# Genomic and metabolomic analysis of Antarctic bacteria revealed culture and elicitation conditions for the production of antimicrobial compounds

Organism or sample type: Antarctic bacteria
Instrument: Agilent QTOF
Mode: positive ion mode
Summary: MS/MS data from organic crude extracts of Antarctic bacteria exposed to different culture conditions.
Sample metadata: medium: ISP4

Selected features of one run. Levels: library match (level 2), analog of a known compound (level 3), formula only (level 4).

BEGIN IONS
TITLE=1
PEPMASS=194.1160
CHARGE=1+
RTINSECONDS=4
50.016 18
51.022 25 C4H3+
56.968 4
64.030 21
65.037 53
67.934 7
77.037 100 C6H5+
78.042 16
79.052 13
86.926 9
107.048 13 C7H7O+
107.962 13
115.057 8
163.050 16
END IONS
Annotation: The ion is C11H16NO2+. Confidence 0.99.

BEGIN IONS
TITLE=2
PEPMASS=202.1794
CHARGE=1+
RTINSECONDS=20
53.029 4
53.038 11 C4H5+
55.053 24 C4H7+
56.049 38 C3H6N+
57.072 26
58.066 100 C3H8N+
59.048 29 C3H7O+
67.054 20 C5H7+
68.049 91 C4H6N+
69.057 54
70.063 29
79.053 10 C6H7+
82.064 18 C5H8N+
84.079 41 C5H10N+
END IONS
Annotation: The ion is C11H24NO2+. Confidence 0.99.

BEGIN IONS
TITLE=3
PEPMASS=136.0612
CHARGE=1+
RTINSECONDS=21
51.023 13
53.012 26 C2HN2+
53.031 4
55.028 45 C2H3N2+
55.933 39
63.016 13
64.006 18
64.024 11
65.013 100 C3HN2+
66.013 24
77.034 11
82.041 14 C3H4N3+
93.052 6
END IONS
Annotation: The ion is C5H6N5+. Confidence 1.00.

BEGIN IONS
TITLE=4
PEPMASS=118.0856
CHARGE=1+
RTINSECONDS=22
50.016 7
51.022 5 C4H3+
55.936 28
56.048 18 C3H6N+
58.065 100 C3H8N+
90.900 19
END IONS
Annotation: The ion is C5H12NO2+. Confidence 0.98.

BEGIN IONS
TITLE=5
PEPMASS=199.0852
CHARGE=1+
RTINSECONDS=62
50.014 16
51.022 31 C4H3+
55.017 11 C3H3O+
56.963 17
60.988 12
72.936 11
75.021 49
77.039 100 C6H5+
78.042 19
79.030 24 C4H3N2+
126.045 35
127.051 20
152.050 15 C11H6N+
153.050 18
END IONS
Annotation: Ion C12H11N2O+, likely [M+H]+ of C12H10N2O; structure open. Confidence 0.94.

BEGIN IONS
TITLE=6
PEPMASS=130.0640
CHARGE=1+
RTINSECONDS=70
50.014 69
51.023 100 C4H3+
55.931 5
62.016 13
63.021 14
64.029 14
64.038 6
74.014 13
75.021 20
76.029 5
77.019 5
77.034 2
88.016 4
102.042 5
END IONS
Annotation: Level 2: Quinoline | C9H7N | [M+H]+ | c12ccccc1cccn2 A positional isomer or stereoisomer could give the same spectrum.

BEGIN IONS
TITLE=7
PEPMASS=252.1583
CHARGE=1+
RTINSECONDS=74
52.030 14
53.040 28
77.037 16 C6H5+
79.054 25 C6H7+
80.048 12 C5H6N+
92.051 12
93.056 24
94.064 100 C6H8N+
95.067 14
106.063 37 C7H8N+
122.059 26 C7H8NO+
133.055 14
134.058 22 C8H8NO+
148.076 32 C9H10NO+
END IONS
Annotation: Ion C14H22NO3+, likely [M+H]+ of C14H21NO3; structure open. Confidence 0.92.

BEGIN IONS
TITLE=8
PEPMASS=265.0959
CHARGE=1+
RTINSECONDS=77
89.039 41 C7H5+
113.037 37 C9H5+
115.053 40 C9H7+
140.048 100 C10H6N+
141.056 30
151.054 51 C12H7+
152.049 24 C11H6N+
168.066 23
177.054 36
178.063 36 C13H8N+
179.065 29
205.074 74 C14H9N2+
206.080 76
218.087 39
END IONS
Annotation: Ion C16H13N2O2+, likely [M+H]+ of C16H12N2O2; structure open. Confidence 0.96.
Possible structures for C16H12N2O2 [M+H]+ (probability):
  21% Perlolyrine, OCc1ccc(-c2nccc3c2[nH]c2ccccc23)o1
  7% 2-(1H-indolizino[8,7-b]indol-2-yl)acetic acid, O=C(O)CC1=Cn2ccc3c4ccccc4nc-3c2C1
  3% [2-(9H-pyrido[3,4-b]indol-1-yl)furan-3-yl]methanol, OCc1ccoc1-c1nccc2c1[nH]c1ccccc12
  69% something else
